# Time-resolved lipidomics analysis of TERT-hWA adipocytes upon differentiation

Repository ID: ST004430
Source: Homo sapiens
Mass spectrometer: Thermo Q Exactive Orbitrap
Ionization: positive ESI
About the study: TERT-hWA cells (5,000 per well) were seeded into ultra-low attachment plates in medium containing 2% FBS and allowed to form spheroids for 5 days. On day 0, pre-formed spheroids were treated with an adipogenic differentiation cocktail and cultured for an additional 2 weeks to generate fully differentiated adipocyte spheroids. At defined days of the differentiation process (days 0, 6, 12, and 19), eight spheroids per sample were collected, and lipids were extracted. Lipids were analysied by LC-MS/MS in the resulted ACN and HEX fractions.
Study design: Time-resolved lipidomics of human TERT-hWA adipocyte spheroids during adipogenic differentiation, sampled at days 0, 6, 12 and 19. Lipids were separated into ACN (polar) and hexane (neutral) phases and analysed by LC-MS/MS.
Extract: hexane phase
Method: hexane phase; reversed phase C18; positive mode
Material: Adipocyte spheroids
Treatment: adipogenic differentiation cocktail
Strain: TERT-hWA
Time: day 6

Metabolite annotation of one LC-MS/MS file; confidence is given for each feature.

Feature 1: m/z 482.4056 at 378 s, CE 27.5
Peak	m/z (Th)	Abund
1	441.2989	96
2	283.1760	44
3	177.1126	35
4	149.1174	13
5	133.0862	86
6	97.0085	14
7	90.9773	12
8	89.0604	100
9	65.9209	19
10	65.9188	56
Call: Ion C25H56NO7+, likely [M+NH4]+ of C25H52O7; structure open. Estimated probability 0.90.
Ranked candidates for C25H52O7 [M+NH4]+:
- CCCCCCCCCCCCCOCCOCCOCCOCCOCCOCCO, p=0.17
- CCCCCCCCCCCC(C)OCCOCCOCCOCCOCCOCCO (in silico), p=0.04
- other, p=0.79
Peak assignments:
- 149.1174 C7H17O3+
- 283.1760 C12H27O7+ (C13H29N lost)

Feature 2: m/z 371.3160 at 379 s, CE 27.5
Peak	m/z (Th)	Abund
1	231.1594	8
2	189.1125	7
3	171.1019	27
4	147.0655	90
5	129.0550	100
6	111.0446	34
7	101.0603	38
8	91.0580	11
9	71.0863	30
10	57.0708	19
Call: [M+H]+ of C22H42O4. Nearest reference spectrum Di(2-ethylhexyl) adipate, CCCCC(CC)COC(=O)CCCCC(=O)OCC(CC)CCCC; the fit is partial, so an isomer is as likely. Belongs to Lipids and lipid-like molecules / Fatty Acyls.
Peak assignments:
- 57.0708 C4H9+
- 71.0863 C5H11+
- 101.0603 C5H9O2+
- 111.0446 C6H7O2+
- 129.0550 C6H9O3+
- 147.0655 C6H11O4+

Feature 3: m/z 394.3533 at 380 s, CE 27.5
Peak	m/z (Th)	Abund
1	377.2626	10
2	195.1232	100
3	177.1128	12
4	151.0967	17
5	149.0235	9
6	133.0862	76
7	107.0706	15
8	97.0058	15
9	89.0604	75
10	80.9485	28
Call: Ion C21H48NO5+, likely [M+NH4]+ of C21H44O5; structure open. Likely class: Organooxygen compounds. Estimated probability 0.91.
Ranked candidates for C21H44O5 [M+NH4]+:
- 2-[2-[2-(2-tridecoxyethoxy)ethoxy]ethoxy]ethanol, CCCCCCCCCCCCCOCCOCCOCCOCCO, p=0.30
- 2-[2-[2-[2-(11-methyldodecoxy)ethoxy]ethoxy]ethoxy]ethanol, CC(C)CCCCCCCCCCOCCOCCOCCOCCO, p=0.05
- other, p=0.65
Peak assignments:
- 107.0706 C4H11O3+
- 151.0967 C6H15O4+
- 195.1232 C8H19O5+ (C13H29N lost)

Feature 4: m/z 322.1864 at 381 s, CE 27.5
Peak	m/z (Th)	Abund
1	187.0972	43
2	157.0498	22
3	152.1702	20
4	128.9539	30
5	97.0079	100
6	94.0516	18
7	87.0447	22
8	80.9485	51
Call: No annotation.

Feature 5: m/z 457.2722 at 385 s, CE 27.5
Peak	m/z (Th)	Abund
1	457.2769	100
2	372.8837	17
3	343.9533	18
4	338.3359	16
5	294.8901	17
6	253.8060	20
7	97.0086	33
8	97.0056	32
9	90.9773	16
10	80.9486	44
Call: No confident match or formula.

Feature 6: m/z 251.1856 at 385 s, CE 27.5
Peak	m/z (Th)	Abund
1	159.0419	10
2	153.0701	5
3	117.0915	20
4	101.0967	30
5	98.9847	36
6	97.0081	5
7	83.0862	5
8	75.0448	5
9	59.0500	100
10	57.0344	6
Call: Ion C12H27O5+, likely [M+H]+ of C12H26O5; structure open. Likely class: Organooxygen compounds. Estimated probability 0.98.
Ranked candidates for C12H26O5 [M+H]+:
- Tetrapropylene glycol, CC(O)COC(C)COC(C)COC(C)CO, p=0.31
- 1-[2-[2-(2-hydroxypropoxy)propoxy]propoxy]propan-2-ol, CC(O)COCC(C)OCC(C)OCC(C)O, p=0.06
- 3-[3-[3-(3-hydroxypropoxy)propoxy]propoxy]propan-1-ol, OCCCOCCCOCCCOCCCO, p=0.05
- CC(O)COC(C)COCC(C)OCC(C)O, p=0.03
- other, p=0.55
Peak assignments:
- 57.0344 C3H5O+ (C9H22O4 lost)
- 59.0500 C3H7O+ (C9H20O4 lost)
- 75.0448 C3H7O2+ (C9H20O3 lost)
- 83.0862 C6H11+ (C6H16O5 lost)
- 101.0967 C6H13O+ (C6H14O4 lost)
- 117.0915 C6H13O2+ (C6H14O3 lost)

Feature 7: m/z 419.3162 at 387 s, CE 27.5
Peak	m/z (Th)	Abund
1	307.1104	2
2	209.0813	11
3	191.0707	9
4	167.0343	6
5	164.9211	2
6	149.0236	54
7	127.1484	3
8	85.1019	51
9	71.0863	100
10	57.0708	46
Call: Ion C26H43O4+; neutral C26H42O4, RDBE 6; structure open.
Peak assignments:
- 57.0708 C4H9+
- 71.0863 C5H11+
- 85.1019 C6H13+
- 149.0236 C8H5O3+
- 167.0343 C8H7O4+
- 191.0707 C11H11O3+
- 209.0813 C11H13O4+

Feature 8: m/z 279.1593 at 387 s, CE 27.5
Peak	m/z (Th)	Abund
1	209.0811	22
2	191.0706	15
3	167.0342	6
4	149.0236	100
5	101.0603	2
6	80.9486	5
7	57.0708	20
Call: Ion C16H23O4+, likely [M+H]+ of C16H22O4; structure open. Likely class: Benzene and substituted derivatives. Estimated probability 0.96.
Ranked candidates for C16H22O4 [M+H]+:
- 2-O-pentan-2-yl 1-O-propyl benzene-1,2-dicarboxylate, CCCOC(=O)c1ccccc1C(=O)OC(C)CCC, p=0.06
- Dibutyl phthalate, CCCCOC(=O)c1ccccc1C(=O)OCCCC, p=0.04
- Diisobutyl phthalate, CC(C)COC(=O)c1ccccc1C(=O)OCC(C)C, p=0.03
- other, p=0.87
Peak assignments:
- 57.0708 C4H9+
- 149.0236 C8H5O3+ (C8H18O lost)
- 167.0342 C8H7O4+ (C8H16 lost)
- 191.0706 C11H11O3+ (C5H12O lost)
- 209.0811 C11H13O4+ (C5H10 lost)

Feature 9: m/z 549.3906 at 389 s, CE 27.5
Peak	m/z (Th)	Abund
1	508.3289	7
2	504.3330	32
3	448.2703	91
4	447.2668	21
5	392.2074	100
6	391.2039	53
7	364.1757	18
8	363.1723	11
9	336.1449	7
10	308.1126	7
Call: Unknown.

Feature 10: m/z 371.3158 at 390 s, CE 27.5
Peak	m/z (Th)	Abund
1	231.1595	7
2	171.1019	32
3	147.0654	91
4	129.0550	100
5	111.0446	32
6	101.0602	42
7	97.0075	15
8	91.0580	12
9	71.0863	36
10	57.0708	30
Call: Tentative: Di(2-ethylhexyl) adipate (C22H42O4, [M+H]+), CCCCC(CC)COC(=O)CCCCC(=O)OCC(CC)CCCC, or a close isomer. Class: Fatty Acyls.
Peak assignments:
- 57.0708 C4H9+
- 71.0863 C5H11+
- 101.0602 C5H9O2+
- 111.0446 C6H7O2+
- 129.0550 C6H9O3+
- 147.0654 C6H11O4+

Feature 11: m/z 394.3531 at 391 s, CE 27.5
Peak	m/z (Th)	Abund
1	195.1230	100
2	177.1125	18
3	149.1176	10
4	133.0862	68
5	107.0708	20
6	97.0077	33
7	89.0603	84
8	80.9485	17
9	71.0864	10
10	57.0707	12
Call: Ion C21H48NO5+, likely [M+NH4]+ of C21H44O5; structure open. Likely class: Organooxygen compounds. Estimated probability 0.94.
Ranked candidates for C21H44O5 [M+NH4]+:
- 2-[2-[2-(2-tridecoxyethoxy)ethoxy]ethoxy]ethanol, CCCCCCCCCCCCCOCCOCCOCCOCCO, p=0.13
- 2-[2-[2-(2-tridecan-7-yloxyethoxy)ethoxy]ethoxy]ethanol, CCCCCCC(CCCCCC)OCCOCCOCCOCCO, p=0.06
- CCCCCCCCCCCC(C)OCCOCCOCCOCCO (in silico), p=0.04
- other, p=0.77
Peak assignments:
- 57.0707 C4H9+
- 71.0864 C5H11+
- 107.0708 C4H11O3+
- 149.1176 C7H17O3+
- 195.1230 C8H19O5+ (C13H29N lost)

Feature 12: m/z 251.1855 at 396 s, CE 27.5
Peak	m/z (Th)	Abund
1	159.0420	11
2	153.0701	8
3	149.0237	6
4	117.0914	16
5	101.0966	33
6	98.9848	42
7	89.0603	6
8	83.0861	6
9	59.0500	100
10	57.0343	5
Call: Ion C12H27O5+, likely [M+H]+ of C12H26O5; structure open. Likely class: Organooxygen compounds. Estimated probability 0.98.
Ranked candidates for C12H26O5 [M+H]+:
- Tetrapropylene glycol, CC(O)COC(C)COC(C)COC(C)CO, p=0.31
- 1-[2-[2-(2-hydroxypropoxy)propoxy]propoxy]propan-2-ol, CC(O)COCC(C)OCC(C)OCC(C)O, p=0.06
- 3-[3-[3-(3-hydroxypropoxy)propoxy]propoxy]propan-1-ol, OCCCOCCCOCCCOCCCO, p=0.05
- CC(O)COC(C)COCC(C)OCC(C)O, p=0.03
- other, p=0.55
Peak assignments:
- 57.0343 C3H5O+ (C9H22O4 lost)
- 59.0500 C3H7O+ (C9H20O4 lost)
- 83.0861 C6H11+ (C6H16O5 lost)
- 89.0603 C4H9O2+ (C8H18O3 lost)
- 101.0966 C6H13O+ (C6H14O4 lost)
- 117.0914 C6H13O2+ (C6H14O3 lost)

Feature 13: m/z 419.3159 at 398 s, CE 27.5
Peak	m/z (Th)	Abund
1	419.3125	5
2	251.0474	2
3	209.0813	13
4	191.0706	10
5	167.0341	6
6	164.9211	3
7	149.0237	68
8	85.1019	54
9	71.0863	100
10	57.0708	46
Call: Level 4: C26H42O4 | [M+H]+.
Peak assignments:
- 57.0708 C4H9+
- 71.0863 C5H11+
- 85.1019 C6H13+
- 149.0237 C8H5O3+
- 167.0341 C8H7O4+
- 191.0706 C11H11O3+
- 209.0813 C11H13O4+
- 419.3125 precursor

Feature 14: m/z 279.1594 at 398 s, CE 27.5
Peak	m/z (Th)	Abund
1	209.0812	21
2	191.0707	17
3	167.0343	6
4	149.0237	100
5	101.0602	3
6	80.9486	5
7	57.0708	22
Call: Ion C16H23O4+, likely [M+H]+ of C16H22O4; structure open. Likely class: Benzene and substituted derivatives. Estimated probability 0.96.
Ranked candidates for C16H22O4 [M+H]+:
- 2-O-pentan-2-yl 1-O-propyl benzene-1,2-dicarboxylate, CCCOC(=O)c1ccccc1C(=O)OC(C)CCC, p=0.06
- Dibutyl phthalate, CCCCOC(=O)c1ccccc1C(=O)OCCCC, p=0.04
- Diisobutyl phthalate, CC(C)COC(=O)c1ccccc1C(=O)OCC(C)C, p=0.03
- other, p=0.87
Peak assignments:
- 57.0708 C4H9+
- 149.0237 C8H5O3+ (C8H18O lost)
- 167.0343 C8H7O4+ (C8H16 lost)
- 191.0707 C11H11O3+ (C5H12O lost)
- 209.0812 C11H13O4+ (C5H10 lost)

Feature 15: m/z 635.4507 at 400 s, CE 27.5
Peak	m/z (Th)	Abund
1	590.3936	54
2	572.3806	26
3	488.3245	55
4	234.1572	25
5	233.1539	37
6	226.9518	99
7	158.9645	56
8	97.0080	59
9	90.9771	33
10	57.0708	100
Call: Unassigned.

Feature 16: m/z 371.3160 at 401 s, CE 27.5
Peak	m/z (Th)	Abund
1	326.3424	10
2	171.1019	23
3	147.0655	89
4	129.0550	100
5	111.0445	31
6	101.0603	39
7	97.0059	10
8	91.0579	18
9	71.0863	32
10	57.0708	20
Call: Tentative: Di(2-ethylhexyl) adipate (C22H42O4, [M+H]+), O(CC(CC)CCCC)C(=O)CCCCC(=O)OCC(CC)CCCC, or a close isomer. Compound class: Lipids and lipid-like molecules / Fatty Acyls.
Peak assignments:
- 57.0708 C4H9+
- 71.0863 C5H11+
- 101.0603 C5H9O2+
- 111.0445 C6H7O2+
- 129.0550 C6H9O3+
- 147.0655 C6H11O4+

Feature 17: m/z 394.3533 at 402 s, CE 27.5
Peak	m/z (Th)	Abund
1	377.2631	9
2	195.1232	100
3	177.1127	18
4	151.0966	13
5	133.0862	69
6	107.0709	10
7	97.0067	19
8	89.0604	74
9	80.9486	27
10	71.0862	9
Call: Ion C21H48NO5+, likely [M+NH4]+ of C21H44O5; structure open. Likely class: Organooxygen compounds. Estimated probability 0.91.
Ranked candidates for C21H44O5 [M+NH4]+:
- 2-[2-[2-(2-tridecoxyethoxy)ethoxy]ethoxy]ethanol, CCCCCCCCCCCCCOCCOCCOCCOCCO, p=0.23
- CCCCCCCCCCCC(C)OCCOCCOCCOCCO (in silico), p=0.04
- other, p=0.73
Peak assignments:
- 71.0862 C5H11+
- 107.0709 C4H11O3+
- 151.0966 C6H15O4+
- 195.1232 C8H19O5+ (C13H29N lost)

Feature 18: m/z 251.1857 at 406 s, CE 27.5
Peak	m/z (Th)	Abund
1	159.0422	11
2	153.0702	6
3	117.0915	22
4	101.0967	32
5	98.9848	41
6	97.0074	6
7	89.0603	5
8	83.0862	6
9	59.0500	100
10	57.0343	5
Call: Ion C12H27O5+, likely [M+H]+ of C12H26O5; structure open. Likely class: Organooxygen compounds. Estimated probability 0.98.
Ranked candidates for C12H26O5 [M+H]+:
- Tetrapropylene glycol, CC(O)COC(C)COC(C)COC(C)CO, p=0.31
- 1-[2-[2-(2-hydroxypropoxy)propoxy]propoxy]propan-2-ol, CC(O)COCC(C)OCC(C)OCC(C)O, p=0.06
- 3-[3-[3-(3-hydroxypropoxy)propoxy]propoxy]propan-1-ol, OCCCOCCCOCCCOCCCO, p=0.05
- CC(O)COC(C)COCC(C)OCC(C)O, p=0.03
- other, p=0.55
Peak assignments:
- 57.0343 C3H5O+ (C9H22O4 lost)
- 59.0500 C3H7O+ (C9H20O4 lost)
- 83.0862 C6H11+ (C6H16O5 lost)
- 89.0603 C4H9O2+ (C8H18O3 lost)
- 101.0967 C6H13O+ (C6H14O4 lost)
- 117.0915 C6H13O2+ (C6H14O3 lost)

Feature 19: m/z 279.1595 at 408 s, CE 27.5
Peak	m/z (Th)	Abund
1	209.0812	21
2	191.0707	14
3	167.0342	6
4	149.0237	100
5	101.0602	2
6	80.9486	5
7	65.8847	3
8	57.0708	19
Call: Ion C16H23O4+, likely [M+H]+ of C16H22O4; structure open. Likely class: Benzene and substituted derivatives. Estimated probability 0.96.
Ranked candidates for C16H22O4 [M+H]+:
- 2-O-pentan-2-yl 1-O-propyl benzene-1,2-dicarboxylate, CCCOC(=O)c1ccccc1C(=O)OC(C)CCC, p=0.06
- Dibutyl phthalate, CCCCOC(=O)c1ccccc1C(=O)OCCCC, p=0.04
- Diisobutyl phthalate, CC(C)COC(=O)c1ccccc1C(=O)OCC(C)C, p=0.03
- other, p=0.87
Peak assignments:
- 57.0708 C4H9+
- 149.0237 C8H5O3+ (C8H18O lost)
- 167.0342 C8H7O4+ (C8H16 lost)
- 191.0707 C11H11O3+ (C5H12O lost)
- 209.0812 C11H13O4+ (C5H10 lost)

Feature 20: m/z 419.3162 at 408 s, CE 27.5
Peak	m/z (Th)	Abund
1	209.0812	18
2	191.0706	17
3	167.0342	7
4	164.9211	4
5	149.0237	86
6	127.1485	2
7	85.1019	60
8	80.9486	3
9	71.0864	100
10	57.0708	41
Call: Formula C26H42O4 ([M+H]+), rings plus double bonds: 6. No structure assigned.
Peak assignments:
- 57.0708 C4H9+
- 71.0864 C5H11+
- 85.1019 C6H13+
- 149.0237 C8H5O3+
- 167.0342 C8H7O4+
- 191.0706 C11H11O3+
- 209.0812 C11H13O4+

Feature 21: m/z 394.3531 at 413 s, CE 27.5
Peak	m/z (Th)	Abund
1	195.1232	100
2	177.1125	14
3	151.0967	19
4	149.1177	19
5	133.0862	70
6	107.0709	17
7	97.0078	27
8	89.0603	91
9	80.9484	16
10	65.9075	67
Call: Ion C21H48NO5+, likely [M+NH4]+ of C21H44O5; structure open. Likely class: Organooxygen compounds. Estimated probability 0.93.
Ranked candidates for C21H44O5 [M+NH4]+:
- 2-[2-[2-(2-tridecoxyethoxy)ethoxy]ethoxy]ethanol, CCCCCCCCCCCCCOCCOCCOCCOCCO, p=0.26
- CCCCCCCCCCCC(C)OCCOCCOCCOCCO (in silico), p=0.04
- other, p=0.70
Peak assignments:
- 107.0709 C4H11O3+
- 149.1177 C7H17O3+
- 151.0967 C6H15O4+
- 195.1232 C8H19O5+ (C13H29N lost)

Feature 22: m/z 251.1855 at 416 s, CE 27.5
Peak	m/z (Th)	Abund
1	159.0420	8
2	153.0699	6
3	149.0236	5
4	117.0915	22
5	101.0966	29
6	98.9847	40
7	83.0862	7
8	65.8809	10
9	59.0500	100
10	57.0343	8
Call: Ion C12H27O5+, likely [M+H]+ of C12H26O5; structure open. Likely class: Organooxygen compounds. Estimated probability 0.98.
Ranked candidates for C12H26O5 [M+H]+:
- Tetrapropylene glycol, CC(O)COC(C)COC(C)COC(C)CO, p=0.31
- 1-[2-[2-(2-hydroxypropoxy)propoxy]propoxy]propan-2-ol, CC(O)COCC(C)OCC(C)OCC(C)O, p=0.06
- 3-[3-[3-(3-hydroxypropoxy)propoxy]propoxy]propan-1-ol, OCCCOCCCOCCCOCCCO, p=0.05
- CC(O)COC(C)COCC(C)OCC(C)O, p=0.03
- other, p=0.55
Peak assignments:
- 57.0343 C3H5O+ (C9H22O4 lost)
- 59.0500 C3H7O+ (C9H20O4 lost)
- 83.0862 C6H11+ (C6H16O5 lost)
- 101.0966 C6H13O+ (C6H14O4 lost)
- 117.0915 C6H13O2+ (C6H14O3 lost)

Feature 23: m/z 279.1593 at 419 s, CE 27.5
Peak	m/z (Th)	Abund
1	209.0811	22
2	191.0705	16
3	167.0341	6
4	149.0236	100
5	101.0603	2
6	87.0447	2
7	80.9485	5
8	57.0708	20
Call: Ion C16H23O4+, likely [M+H]+ of C16H22O4; structure open. Likely class: Benzene and substituted derivatives. Estimated probability 0.96.
Ranked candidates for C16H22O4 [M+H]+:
- 2-O-pentan-2-yl 1-O-propyl benzene-1,2-dicarboxylate, CCCOC(=O)c1ccccc1C(=O)OC(C)CCC, p=0.06
- Dibutyl phthalate, CCCCOC(=O)c1ccccc1C(=O)OCCCC, p=0.04
- Diisobutyl phthalate, CC(C)COC(=O)c1ccccc1C(=O)OCC(C)C, p=0.03
- other, p=0.87
Peak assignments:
- 57.0708 C4H9+
- 149.0236 C8H5O3+ (C8H18O lost)
- 167.0341 C8H7O4+ (C8H16 lost)
- 191.0705 C11H11O3+ (C5H12O lost)
- 209.0811 C11H13O4+ (C5H10 lost)

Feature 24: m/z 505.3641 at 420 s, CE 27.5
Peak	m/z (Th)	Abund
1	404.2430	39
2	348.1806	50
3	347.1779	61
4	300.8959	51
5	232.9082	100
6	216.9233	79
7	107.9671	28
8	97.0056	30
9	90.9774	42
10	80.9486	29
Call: No confident match or formula.

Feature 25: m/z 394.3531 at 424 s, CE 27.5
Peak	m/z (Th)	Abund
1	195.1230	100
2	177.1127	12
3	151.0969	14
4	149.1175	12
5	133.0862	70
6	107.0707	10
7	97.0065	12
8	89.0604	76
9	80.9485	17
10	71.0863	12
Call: Ion C21H48NO5+, likely [M+NH4]+ of C21H44O5; structure open. Likely class: Organooxygen compounds. Estimated probability 0.90.
Ranked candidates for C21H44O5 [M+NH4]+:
- 2-[2-[2-(2-tridecoxyethoxy)ethoxy]ethoxy]ethanol, CCCCCCCCCCCCCOCCOCCOCCOCCO, p=0.30
- 2-[2-[2-[2-(11-methyldodecoxy)ethoxy]ethoxy]ethoxy]ethanol, CC(C)CCCCCCCCCCOCCOCCOCCOCCO, p=0.05
- other, p=0.65
Peak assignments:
- 71.0863 C5H11+
- 107.0707 C4H11O3+
- 149.1175 C7H17O3+
- 151.0969 C6H15O4+
- 195.1230 C8H19O5+ (C13H29N lost)

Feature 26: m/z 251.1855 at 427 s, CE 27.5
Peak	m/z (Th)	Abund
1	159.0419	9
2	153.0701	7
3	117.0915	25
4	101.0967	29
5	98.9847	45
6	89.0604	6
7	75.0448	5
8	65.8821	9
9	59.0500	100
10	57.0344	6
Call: Ion C12H27O5+, likely [M+H]+ of C12H26O5; structure open. Likely class: Organooxygen compounds. Estimated probability 0.98.
Ranked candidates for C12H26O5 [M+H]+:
- Tetrapropylene glycol, CC(O)COC(C)COC(C)COC(C)CO, p=0.31
- 1-[2-[2-(2-hydroxypropoxy)propoxy]propoxy]propan-2-ol, CC(O)COCC(C)OCC(C)OCC(C)O, p=0.06
- 3-[3-[3-(3-hydroxypropoxy)propoxy]propoxy]propan-1-ol, OCCCOCCCOCCCOCCCO, p=0.05
- CC(O)COC(C)COCC(C)OCC(C)O, p=0.03
- other, p=0.55
Peak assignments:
- 57.0344 C3H5O+ (C9H22O4 lost)
- 59.0500 C3H7O+ (C9H20O4 lost)
- 75.0448 C3H7O2+ (C9H20O3 lost)
- 89.0604 C4H9O2+ (C8H18O3 lost)
- 101.0967 C6H13O+ (C6H14O4 lost)
- 117.0915 C6H13O2+ (C6H14O3 lost)

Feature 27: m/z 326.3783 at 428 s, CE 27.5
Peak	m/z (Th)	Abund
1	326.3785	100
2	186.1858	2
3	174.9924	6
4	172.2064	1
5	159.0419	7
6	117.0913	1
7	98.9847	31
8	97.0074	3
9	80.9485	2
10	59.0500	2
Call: No annotation.

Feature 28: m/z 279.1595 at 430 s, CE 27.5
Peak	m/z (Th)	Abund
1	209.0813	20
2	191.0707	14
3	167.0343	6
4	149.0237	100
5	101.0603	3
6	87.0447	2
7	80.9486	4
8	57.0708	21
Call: Ion C16H23O4+, likely [M+H]+ of C16H22O4; structure open. Likely class: Benzene and substituted derivatives. Estimated probability 0.96.
Ranked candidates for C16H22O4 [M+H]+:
- 2-O-pentan-2-yl 1-O-propyl benzene-1,2-dicarboxylate, CCCOC(=O)c1ccccc1C(=O)OC(C)CCC, p=0.06
- Dibutyl phthalate, CCCCOC(=O)c1ccccc1C(=O)OCCCC, p=0.04
- Diisobutyl phthalate, CC(C)COC(=O)c1ccccc1C(=O)OCC(C)C, p=0.03
- other, p=0.87
Peak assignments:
- 57.0708 C4H9+
- 149.0237 C8H5O3+ (C8H18O lost)
- 167.0343 C8H7O4+ (C8H16 lost)
- 191.0707 C11H11O3+ (C5H12O lost)
- 209.0813 C11H13O4+ (C5H10 lost)

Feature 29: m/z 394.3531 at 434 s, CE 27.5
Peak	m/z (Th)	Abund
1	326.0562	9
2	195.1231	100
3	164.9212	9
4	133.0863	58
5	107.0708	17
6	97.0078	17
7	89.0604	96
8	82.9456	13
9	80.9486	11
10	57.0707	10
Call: Ion C21H48NO5+, likely [M+NH4]+ of C21H44O5; structure open. Likely class: Organooxygen compounds. Estimated probability 0.96.
Ranked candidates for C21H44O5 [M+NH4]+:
- 2-[2-[2-(2-tridecoxyethoxy)ethoxy]ethoxy]ethanol, CCCCCCCCCCCCCOCCOCCOCCOCCO, p=0.13
- 2-[2-[2-(2-tridecan-7-yloxyethoxy)ethoxy]ethoxy]ethanol, CCCCCCC(CCCCCC)OCCOCCOCCOCCO, p=0.06
- CCCCCCCCCCCC(C)OCCOCCOCCOCCO (in silico), p=0.04
- other, p=0.77
Peak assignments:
- 57.0707 C4H9+
- 107.0708 C4H11O3+
- 195.1231 C8H19O5+ (C13H29N lost)

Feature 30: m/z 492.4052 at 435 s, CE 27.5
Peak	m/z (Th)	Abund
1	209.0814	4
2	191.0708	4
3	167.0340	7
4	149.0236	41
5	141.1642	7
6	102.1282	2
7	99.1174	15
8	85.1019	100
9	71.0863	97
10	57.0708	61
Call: Ion C30H54NO4+, likely [M+NH4]+ of C30H50O4; structure open. Likely class: Benzene and substituted derivatives. Estimated probability 0.94.
Ranked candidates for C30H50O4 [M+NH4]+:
- Diundecyl phthalate, CCCCCCCCCCCOC(=O)c1ccccc1C(=O)OCCCCCCCCCCC, p=0.15
- bis(9-methyldecyl) benzene-1,2-dicarboxylate, CC(C)CCCCCCCCOC(=O)c1ccccc1C(=O)OCCCCCCCCC(C)C, p=0.11
- 1-O-decyl 2-O-dodecyl benzene-1,2-dicarboxylate, CCCCCCCCCCCCOC(=O)c1ccccc1C(=O)OCCCCCCCCCC, p=0.04
- other, p=0.70
Peak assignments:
- 57.0708 C4H9+
- 71.0863 C5H11+
- 85.1019 C6H13+
- 99.1174 C7H15+
- 141.1642 C10H21+
- 149.0236 C8H5O3+
- 167.0340 C8H7O4+
- 191.0708 C11H11O3+

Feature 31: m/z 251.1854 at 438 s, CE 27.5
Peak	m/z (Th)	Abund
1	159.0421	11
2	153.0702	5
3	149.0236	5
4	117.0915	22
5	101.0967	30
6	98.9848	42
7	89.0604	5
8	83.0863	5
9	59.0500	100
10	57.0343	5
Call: Ion C12H27O5+, likely [M+H]+ of C12H26O5; structure open. Likely class: Organooxygen compounds. Estimated probability 0.98.
Ranked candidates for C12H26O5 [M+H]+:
- Tetrapropylene glycol, CC(O)COC(C)COC(C)COC(C)CO, p=0.31
- 1-[2-[2-(2-hydroxypropoxy)propoxy]propoxy]propan-2-ol, CC(O)COCC(C)OCC(C)OCC(C)O, p=0.06
- 3-[3-[3-(3-hydroxypropoxy)propoxy]propoxy]propan-1-ol, OCCCOCCCOCCCOCCCO, p=0.05
- CC(O)COC(C)COCC(C)OCC(C)O, p=0.03
- other, p=0.55
Peak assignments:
- 57.0343 C3H5O+ (C9H22O4 lost)
- 59.0500 C3H7O+ (C9H20O4 lost)
- 83.0863 C6H11+ (C6H16O5 lost)
- 89.0604 C4H9O2+ (C8H18O3 lost)
- 101.0967 C6H13O+ (C6H14O4 lost)
- 117.0915 C6H13O2+ (C6H14O3 lost)

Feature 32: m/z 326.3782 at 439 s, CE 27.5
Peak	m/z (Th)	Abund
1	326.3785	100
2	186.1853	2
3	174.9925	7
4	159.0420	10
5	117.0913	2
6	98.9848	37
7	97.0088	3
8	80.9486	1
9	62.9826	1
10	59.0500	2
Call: No annotation.

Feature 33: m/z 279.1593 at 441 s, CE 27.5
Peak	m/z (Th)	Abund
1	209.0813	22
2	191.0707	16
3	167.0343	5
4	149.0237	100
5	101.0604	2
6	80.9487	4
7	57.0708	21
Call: Ion C16H23O4+, likely [M+H]+ of C16H22O4; structure open. Likely class: Benzene and substituted derivatives. Estimated probability 0.96.
Ranked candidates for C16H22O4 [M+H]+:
- 2-O-pentan-2-yl 1-O-propyl benzene-1,2-dicarboxylate, CCCOC(=O)c1ccccc1C(=O)OC(C)CCC, p=0.06
- Dibutyl phthalate, CCCCOC(=O)c1ccccc1C(=O)OCCCC, p=0.04
- Diisobutyl phthalate, CC(C)COC(=O)c1ccccc1C(=O)OCC(C)C, p=0.03
- other, p=0.87
Peak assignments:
- 57.0708 C4H9+
- 149.0237 C8H5O3+ (C8H18O lost)
- 167.0343 C8H7O4+ (C8H16 lost)
- 191.0707 C11H11O3+ (C5H12O lost)
- 209.0813 C11H13O4+ (C5H10 lost)

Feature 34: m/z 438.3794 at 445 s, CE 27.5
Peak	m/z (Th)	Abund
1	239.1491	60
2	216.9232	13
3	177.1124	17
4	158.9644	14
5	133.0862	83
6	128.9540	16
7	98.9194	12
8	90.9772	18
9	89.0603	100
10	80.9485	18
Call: Ion C23H52NO6+, likely [M+NH4]+ of C23H48O6; structure open. Likely class: Organooxygen compounds. Estimated probability 0.91.
Ranked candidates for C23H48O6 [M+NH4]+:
- 2-[2-[2-[2-(2-tridecoxyethoxy)ethoxy]ethoxy]ethoxy]ethanol, CCCCCCCCCCCCCOCCOCCOCCOCCOCCO, p=0.31
- CCCCCCCCCCCC(C)OCCOCCOCCOCCOCCO (in silico), p=0.05
- other, p=0.64
Peak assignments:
- 239.1491 C10H23O6+ (C13H29N lost)

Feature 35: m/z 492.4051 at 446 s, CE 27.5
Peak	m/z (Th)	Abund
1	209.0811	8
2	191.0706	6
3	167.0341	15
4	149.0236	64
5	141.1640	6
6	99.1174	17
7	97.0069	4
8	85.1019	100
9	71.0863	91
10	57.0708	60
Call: Ion C30H54NO4+, likely [M+NH4]+ of C30H50O4; structure open. Likely class: Benzene and substituted derivatives. Estimated probability 0.93.
Ranked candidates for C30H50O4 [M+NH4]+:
- Diundecyl phthalate, CCCCCCCCCCCOC(=O)c1ccccc1C(=O)OCCCCCCCCCCC, p=0.15
- bis(9-methyldecyl) benzene-1,2-dicarboxylate, CC(C)CCCCCCCCOC(=O)c1ccccc1C(=O)OCCCCCCCCC(C)C, p=0.11
- 1-O-decyl 2-O-dodecyl benzene-1,2-dicarboxylate, CCCCCCCCCCCCOC(=O)c1ccccc1C(=O)OCCCCCCCCCC, p=0.04
- other, p=0.70
Peak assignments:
- 57.0708 C4H9+
- 71.0863 C5H11+
- 85.1019 C6H13+
- 99.1174 C7H15+
- 141.1640 C10H21+
- 149.0236 C8H5O3+
- 167.0341 C8H7O4+
- 191.0706 C11H11O3+
- 209.0811 C11H13O4+

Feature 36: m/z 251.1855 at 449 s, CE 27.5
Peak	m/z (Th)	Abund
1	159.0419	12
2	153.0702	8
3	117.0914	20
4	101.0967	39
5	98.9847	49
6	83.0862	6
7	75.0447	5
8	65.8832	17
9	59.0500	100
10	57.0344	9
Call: Ion C12H27O5+, likely [M+H]+ of C12H26O5; structure open. Likely class: Organooxygen compounds. Estimated probability 0.98.
Ranked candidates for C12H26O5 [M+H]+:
- Tetrapropylene glycol, CC(O)COC(C)COC(C)COC(C)CO, p=0.31
- 1-[2-[2-(2-hydroxypropoxy)propoxy]propoxy]propan-2-ol, CC(O)COCC(C)OCC(C)OCC(C)O, p=0.06
- 3-[3-[3-(3-hydroxypropoxy)propoxy]propoxy]propan-1-ol, OCCCOCCCOCCCOCCCO, p=0.05
- CC(O)COC(C)COCC(C)OCC(C)O, p=0.03
- other, p=0.55
Peak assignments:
- 57.0344 C3H5O+ (C9H22O4 lost)
- 59.0500 C3H7O+ (C9H20O4 lost)
- 75.0447 C3H7O2+ (C9H20O3 lost)
- 83.0862 C6H11+ (C6H16O5 lost)
- 101.0967 C6H13O+ (C6H14O4 lost)
- 117.0914 C6H13O2+ (C6H14O3 lost)

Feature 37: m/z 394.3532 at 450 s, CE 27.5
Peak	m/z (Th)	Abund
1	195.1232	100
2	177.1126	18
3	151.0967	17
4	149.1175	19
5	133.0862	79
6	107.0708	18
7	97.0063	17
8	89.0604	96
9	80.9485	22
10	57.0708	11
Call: Ion C21H48NO5+, likely [M+NH4]+ of C21H44O5; structure open. Likely class: Organooxygen compounds. Estimated probability 0.94.
Ranked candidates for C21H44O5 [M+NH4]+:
- 2-[2-[2-(2-tridecoxyethoxy)ethoxy]ethoxy]ethanol, CCCCCCCCCCCCCOCCOCCOCCOCCO, p=0.30
- 2-[2-[2-[2-(11-methyldodecoxy)ethoxy]ethoxy]ethoxy]ethanol, CC(C)CCCCCCCCCCOCCOCCOCCOCCO, p=0.05
- other, p=0.65
Peak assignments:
- 57.0708 C4H9+
- 107.0708 C4H11O3+
- 149.1175 C7H17O3+
- 151.0967 C6H15O4+
- 195.1232 C8H19O5+ (C13H29N lost)

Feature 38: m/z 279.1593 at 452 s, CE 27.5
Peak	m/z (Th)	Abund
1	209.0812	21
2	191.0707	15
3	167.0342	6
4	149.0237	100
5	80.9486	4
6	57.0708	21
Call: Ion C16H23O4+, likely [M+H]+ of C16H22O4; structure open. Likely class: Benzene and substituted derivatives. Estimated probability 0.96.
Ranked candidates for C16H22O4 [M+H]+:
- 2-O-pentan-2-yl 1-O-propyl benzene-1,2-dicarboxylate, CCCOC(=O)c1ccccc1C(=O)OC(C)CCC, p=0.06
- Dibutyl phthalate, CCCCOC(=O)c1ccccc1C(=O)OCCCC, p=0.04
- Diisobutyl phthalate, CC(C)COC(=O)c1ccccc1C(=O)OCC(C)C, p=0.03
- other, p=0.87
Peak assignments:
- 57.0708 C4H9+
- 149.0237 C8H5O3+ (C8H18O lost)
- 167.0342 C8H7O4+ (C8H16 lost)
- 191.0707 C11H11O3+ (C5H12O lost)
- 209.0812 C11H13O4+ (C5H10 lost)
